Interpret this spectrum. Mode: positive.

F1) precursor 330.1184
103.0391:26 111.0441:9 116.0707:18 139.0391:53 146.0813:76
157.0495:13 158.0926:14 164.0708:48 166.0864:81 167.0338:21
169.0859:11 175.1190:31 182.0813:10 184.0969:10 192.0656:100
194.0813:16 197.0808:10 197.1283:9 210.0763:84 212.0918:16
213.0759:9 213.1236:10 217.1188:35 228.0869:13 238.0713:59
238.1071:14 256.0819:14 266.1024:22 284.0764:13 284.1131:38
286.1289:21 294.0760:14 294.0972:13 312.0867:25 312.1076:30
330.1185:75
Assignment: The ion is C14H20NO8+. Estimated probability 0.99. RT 1.0 min.
Fragment ions: 103.0391: C4H7O3+ | 111.0441: C6H7O2+ | 116.0707: C5H10NO2+ | 139.0391: C7H7O3+ (C7H13NO5 lost) | 146.0813: C6H12NO3+ (C8H8O5 lost) | 157.0495: C7H9O4+ (C7H11NO4 lost) | 164.0708: C9H10NO2+ (C5H10O6 lost) | 166.0864: C9H12NO2+ (C5H8O6 lost) | 167.0338: C8H7O4+ (C6H13NO4 lost) | 169.0859: C9H13O3+ (C5H7NO5 lost) | 182.0813: C9H12NO3+ (C5H8O5 lost) | 184.0969: C9H14NO3+ (C5H6O5 lost) | 192.0656: C10H10NO3+ (C4H10O5 lost) | 194.0813: C10H12NO3+ (C4H8O5 lost) | 197.0808: C10H13O4+ (C4H7NO4 lost) | 210.0763: C10H12NO4+ (C4H8O4 lost) | 212.0918: C10H14NO4+ (C4H6O4 lost) | 213.0759: C10H13O5+ (C4H7NO3 lost) | 228.0869: C10H14NO5+ (C4H6O3 lost) | 238.0713: C11H12NO5+ (C3H8O3 lost) | 238.1071: C12H16NO4+ (C2H4O4 lost) | 256.0819: C11H14NO6+ (C3H6O2 lost) | 266.1024: C13H16NO5+ (CH2O2 + H2O lost) | 284.0764: C12H14NO7+ (C2H6O lost) | 284.1131: C13H18NO6+ (CH2O2 lost) | 286.1289: C13H20NO6+ (CO2 lost) | 294.0972: C14H16NO6+ (2 H2O lost) | 312.1076: C14H18NO7+ (H2O lost) | 330.1185: C14H20NO8+ (precursor)

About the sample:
Organism: Actinobacteria bacterium OK006
Acquired on: Q Exactive
Material: culture supernatant
Extract: methanol-water (1:1)
Method: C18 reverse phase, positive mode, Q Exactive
Medium: R2A
Strain: Actinobacteria bacterium OK006
Data set: Populus trees 153 microbial isolates
